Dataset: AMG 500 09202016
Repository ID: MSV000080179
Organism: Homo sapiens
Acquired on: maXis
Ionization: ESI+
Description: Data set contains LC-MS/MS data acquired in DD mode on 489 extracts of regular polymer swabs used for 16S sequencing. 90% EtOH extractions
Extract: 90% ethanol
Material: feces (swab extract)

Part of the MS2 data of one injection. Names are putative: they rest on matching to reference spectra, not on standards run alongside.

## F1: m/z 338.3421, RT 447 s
338.342, 100% = precursor
321.316, 28% = C22H41O+ (NH3 lost)
303.305, 15% = C22H39+ (H2O + NH3 lost)
83.085, 11% = C6H11+
97.101, 10% = C7H13+
111.116, 7% = C8H15+
81.069, 7% = C6H9+
95.085, 6% = C7H11+
114.091, 5% = C6H12NO+
135.117, 5% = C10H15+
Result: [M+H]+ of FA 22:1 amide, C22H43NO; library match, given at the level the spectrum supports.

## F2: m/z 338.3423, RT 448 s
338.342, 100% = precursor
321.315, 27% = C22H41O+ (NH3 lost)
303.305, 13% = C22H39+ (H2O + NH3 lost)
83.085, 11% = C6H11+
97.101, 10% = C7H13+
322.319, 6%
111.117, 6% = C8H15+
95.085, 6% = C7H11+
135.117, 5% = C10H15+
114.091, 5% = C6H12NO+
Result: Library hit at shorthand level: FA 22:1 amide | C22H43NO | [M+H]+.

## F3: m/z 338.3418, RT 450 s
338.342, 100% = precursor
321.315, 26% = C22H41O+ (NH3 lost)
303.305, 14% = C22H39+ (H2O + NH3 lost)
83.085, 14% = C6H11+
97.100, 13% = C7H13+
111.116, 9% = C8H15+
95.085, 6% = C7H11+
135.116, 6% = C10H15+
114.091, 6% = C6H12NO+
322.319, 6%
Result: C22H43NO, seen as [M+H]+: FA 22:1 amide. The chain is known only by its carbons and double bonds.

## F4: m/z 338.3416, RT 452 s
338.340, 100% = precursor
321.315, 20% = C22H41O+ (NH3 lost)
97.101, 17% = C7H13+
111.116, 16% = C8H15+
303.305, 11% = C22H39+ (H2O + NH3 lost)
322.321, 11%
95.085, 10% = C7H11+
114.089, 9%
83.085, 8% = C6H11+
109.100, 7% = C8H13+
Result: Ion C22H44NO+, likely [M+H]+ of C22H43NO; structure open. Class: Fatty Acyls. Confidence 0.95.

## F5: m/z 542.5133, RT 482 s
524.502, 100% = C33H66NO3+ (H2O lost)
542.514, 53% = precursor
270.280, 53% = C17H36NO+
506.492, 27% = C33H64NO2+ (2 H2O lost)
539.427, 16%
252.268, 14% = C17H34N+
525.511, 14%
97.100, 11%
271.276, 11%
254.251, 9%
Result: Ion C33H68NO4+, likely [M+H]+ of C33H67NO4; structure open. Confidence 0.90.

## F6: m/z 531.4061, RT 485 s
104.999, 100%
345.208, 30% = C18H33O4S+ (C12H26O lost)
123.010, 28% = C3H7O3S+
531.408, 27% = precursor
85.102, 15% = C6H13+
273.188, 14% = C15H29O2S+
291.197, 13% = C15H31O3S+
99.116, 10% = C7H15+
97.100, 10% = C7H13+
169.196, 8%
Result: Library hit: CCCCCCCCCCCCOC(=O)CCSCCC(=O)OCCCCCCC(O)CCCCC; C30H58O5S; [M+H]+. Chain, branch and double-bond positions are not determined.

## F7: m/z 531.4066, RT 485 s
104.999, 100% = C3H5O2S+
345.208, 36% = C18H33O4S+ (C12H26O lost)
123.009, 26%
531.408, 20% = precursor
85.101, 15% = C6H13+
291.199, 13% = C15H31O3S+
273.187, 10% = C15H29O2S+
99.116, 8% = C7H15+
111.115, 7%
346.212, 7%
Result: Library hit: C(CCCCCCCCC)CCOC(=O)CCSCCC(=O)OCCCCCCC(O)CCCCC; C30H58O5S; [M+H]+. Chain isomers are possible.

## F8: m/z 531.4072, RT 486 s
105.000, 100% = C3H5O2S+
345.209, 36% = C18H33O4S+ (C12H26O lost)
123.010, 30% = C3H7O3S+
531.406, 21% = precursor
85.101, 17% = C6H13+
273.188, 14% = C15H29O2S+
291.198, 13% = C15H31O3S+
97.101, 12% = C7H13+
111.116, 11% = C8H15+
169.194, 10% = C12H25+
Result: Level 2: C30H58O5S | [M+H]+ | CCCCCCCCCCCCOC(=O)CCSCCC(=O)OCCCCCCC(O)CCCCC The spectrum does not place double bonds or branches.

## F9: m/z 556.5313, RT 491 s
538.520, 100% = C34H68NO3+ (H2O lost)
556.530, 81% = precursor
270.279, 50% = C17H36NO+
539.520, 30%
252.266, 20%
520.508, 18% = C34H66NO2+ (2 H2O lost)
95.085, 17% = C7H11+
284.291, 16%
271.281, 11%
240.268, 10% = C16H34N+
Result: Ion C34H70NO4+, likely [M+H]+ of C34H69NO4; structure open. Confidence 0.94.

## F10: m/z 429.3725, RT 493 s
429.374, 100% = precursor
165.091, 42% = C10H13O2+
149.096, 18% = C10H13O+
177.088, 18%
191.108, 10%
81.070, 8% = C6H9+
179.106, 8% = C11H15O2+
85.103, 8%
150.098, 6%
205.122, 6% = C13H17O2+
Result: Composition C29H49O2+; not identified further. Confidence 0.99.

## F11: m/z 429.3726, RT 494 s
429.373, 100% = precursor
165.090, 38% = C10H13O2+
163.111, 7%
205.123, 6% = C13H17O2+
177.091, 5% = C11H13O2+
191.104, 4%
149.096, 4% = C10H13O+
179.107, 3% = C11H15O2+
219.137, 3% = C14H19O2+
233.152, 3% = C15H21O2+ (C14H28 lost)
Result: Composition C29H49O2+; not identified further. Class: Prenol lipids. Confidence 0.99.
Ranked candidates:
  0.12 Cc1c(C)c2c(c(C)c1O)C=CC(C)(CCCC(C)CCCC(C)CCCC(C)C)O2 as [M+H]+
  0.09 Tocopherylquinone, CC1=C(C)C(=O)C(CCC(C)(O)CCCC(C)CCCC(C)CCCC(C)C)=C(C)C1=O as [M+H-H2O]+
  0.04 Cc1c(C)c2c(c(C)c1O)CCC(C)(CCCC(C)CCCC(C)CCCC(C)(C)O)O2 as [M+H-H2O]+
  0.03 13-hydroxy-alpha-tocopherol, Cc1c(C)c2c(c(C)c1O)CCC(C)(CCCC(C)CCCC(C)CCCC(C)CO)O2 as [M+H-H2O]+
  0.72 none of these

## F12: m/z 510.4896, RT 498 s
494.494, 100%
264.267, 93% = C18H34N+
292.297, 74%
236.236, 59% = C16H30N+
492.479, 44% = C32H62NO2+ (H2O lost)
495.497, 43%
176.962, 36%
288.294, 36%
242.252, 22%
310.317, 22%
Result: ceramide; Cer 32:1;O2; C32H63NO3; [M+H]+.

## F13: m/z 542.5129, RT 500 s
524.504, 100% = C33H66NO3+ (H2O lost)
525.505, 29%
542.513, 25% = precursor
270.280, 18% = C17H36NO+
252.269, 12% = C17H34N+
272.261, 6%
506.494, 5% = C33H64NO2+ (2 H2O lost)
526.509, 5%
540.534, 5%
288.290, 4% = C17H38NO2+
Result: Ion C33H68NO4+, likely [M+H]+ of C33H67NO4; structure open. Class: Sphingolipids. Confidence 0.99.

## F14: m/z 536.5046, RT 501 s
262.251, 100% = C18H32N+
264.268, 80% = C18H34N+
518.490, 64% = C34H64NO2+ (H2O lost)
282.280, 34% = C18H36NO+
519.497, 24%
236.241, 23%
250.256, 22%
280.261, 16%
488.483, 12% = C33H62NO+ (CH4O2 lost)
198.909, 12%
Result: [M+H]+ of Cer 34:2;O2, C34H65NO3 (rule-based lipid annotation).

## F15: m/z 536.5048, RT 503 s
262.253, 100% = C18H32N+
518.494, 91% = C34H64NO2+ (H2O lost)
264.268, 74% = C18H34N+
282.278, 59% = C18H36NO+
519.490, 40%
198.907, 26%
283.277, 23%
299.302, 23%
95.085, 19% = C7H11+
500.484, 18% = C34H62NO+ (2 H2O lost)
Result: [M+H]+ of Cer 34:2;O2, C34H65NO3 (rule-based lipid annotation). Only the total of carbons and double bonds is known.

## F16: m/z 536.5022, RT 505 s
264.270, 100%
518.491, 35% = C34H64NO2+ (H2O lost)
265.270, 19%
282.278, 18% = C18H36NO+
252.271, 12%
519.503, 11%
236.235, 8%
198.907, 7%
266.272, 6%
262.252, 6% = C18H32N+
Result: Cer 18:1;O2/16:1, C34H65NO3, [M+H]+; ceramide by its class-specific fragments.

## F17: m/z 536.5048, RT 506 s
264.268, 100% = C18H34N+
518.495, 34% = C34H64NO2+ (H2O lost)
282.279, 29% = C18H36NO+
265.273, 20%
262.249, 13%
519.501, 12%
100.075, 11% = C5H10NO+
500.472, 10%
252.264, 9%
281.301, 9%
Result: Cer 18:1;O2/16:1, C34H65NO3, [M+H]+; ceramide by its class-specific fragments.

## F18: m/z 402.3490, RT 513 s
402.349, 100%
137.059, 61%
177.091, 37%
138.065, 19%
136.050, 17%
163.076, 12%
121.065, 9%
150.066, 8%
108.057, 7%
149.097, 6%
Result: No annotation.

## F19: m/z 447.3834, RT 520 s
429.372, 100% = C29H49O2+ (H2O lost)
165.092, 92% = C10H13O2+
447.383, 73% = precursor
135.080, 47% = C9H11O+
163.075, 31% = C10H11O2+
149.021, 30%
430.373, 19%
166.091, 18%
98.983, 14%
149.097, 11%
Result: Ion C29H51O3+, likely [M+H]+ of C29H50O3; structure open. Confidence 0.91.
Ranked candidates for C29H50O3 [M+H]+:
  0.49 Tocopherylquinone, CC1=C(C)C(=O)C(CCC(C)(O)CCCC(C)CCCC(C)CCCC(C)C)=C(C)C1=O
  0.08 CC1=C(C)C2(O)OC(C)(CCCC(C)CCCC(C)CCCC(C)C)CCC2=C(C)C1=O
  0.07 Cc1c(O)c(C)c2c(c1CO)OC(C)(CCCC(C)CCCC(C)CCCC(C)C)CC2
  0.04 CC1=C(C)C(=O)C2(CCC(C)CCCC(C)CCCC(C)CCCC(C)C)OC2(C)C1=O
  0.03 CC1=C(C)C2=C(CCC(C)(CCCC(C)CCCC(C)CCCC(C)C)O2)C(C)(O)C1=O
  0.29 none of these

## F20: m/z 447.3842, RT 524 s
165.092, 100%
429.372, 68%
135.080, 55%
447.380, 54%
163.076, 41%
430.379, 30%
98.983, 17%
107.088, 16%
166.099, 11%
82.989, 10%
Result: No annotation.

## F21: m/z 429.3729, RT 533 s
429.370, 100% = precursor
165.091, 76% = C10H13O2+
427.396, 38%
163.112, 25% = C11H15O+
205.119, 18%
177.091, 17% = C11H13O2+
233.154, 17% = C15H21O2+ (C14H28 lost)
85.101, 15% = C6H13+
149.094, 15%
167.067, 14%
Result: Composition C29H49O2+; not identified further. Confidence 0.96.

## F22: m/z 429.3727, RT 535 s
429.374, 100% = precursor
165.091, 67% = C10H13O2+
191.108, 17%
177.091, 13% = C11H13O2+
427.400, 12%
163.112, 12% = C11H15O+
219.138, 10% = C14H19O2+
137.095, 9%
149.097, 9%
233.154, 9% = C15H21O2+ (C14H28 lost)
Result: Composition C29H49O2+; not identified further. Confidence 0.99.

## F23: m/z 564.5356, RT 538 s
264.269, 100% = C18H34N+
546.523, 40% = C36H68NO2+ (H2O lost)
265.268, 19%
282.278, 18% = C18H36NO+
310.311, 9% = C20H40NO+
547.530, 8%
292.296, 7%
528.511, 7% = C36H66NO+ (2 H2O lost)
262.248, 6%
252.268, 5% = C17H34N+
Result: [M+H]+ of Cer 18:1;O2/18:1, C36H69NO3 (rule-based lipid annotation).

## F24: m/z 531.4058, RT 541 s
105.000, 100% = C3H5O2S+
123.008, 41%
345.207, 37% = C18H33O4S+ (C12H26O lost)
291.194, 16% = C18H27O3+
169.189, 16%
106.995, 14%
241.212, 13%
273.188, 11% = C15H29O2S+
97.098, 10%
99.115, 10%
Result: CCCCCCCCCCCCOC(=O)CCSCCC(=O)OCCCCCCC(O)CCCCC or a close isomer (C30H58O5S, [M+H]+). Class: Carboxylic acids and derivatives. Confidence 0.91.
Ranked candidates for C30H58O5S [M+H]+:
  0.21 Didodecyl 3,3'-sulphinylbispropionate, CCCCCCCCCCCCOC(=O)CC[S+]([O-])CCC(=O)OCCCCCCCCCCCC
  0.12 CCCCCCCCCCCCOC(=O)CCSCCC(=O)OCCCCCCC(O)CCCCC
  0.67 none of these

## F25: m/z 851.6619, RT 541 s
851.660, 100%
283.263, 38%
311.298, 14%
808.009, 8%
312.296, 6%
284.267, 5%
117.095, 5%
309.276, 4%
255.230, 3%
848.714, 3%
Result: Unknown.

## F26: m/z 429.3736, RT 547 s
429.374, 100% = precursor
165.091, 98% = C10H13O2+
163.112, 14% = C11H15O+
164.084, 12% = C10H12O2+•
205.123, 11% = C13H17O2+
177.092, 9% = C11H13O2+
149.096, 8% = C10H13O+
166.093, 8%
137.097, 7% = C9H13O+
219.139, 7% = C14H19O2+
Result: Composition C29H49O2+; not identified further. Class: Prenol lipids. Confidence 0.96.
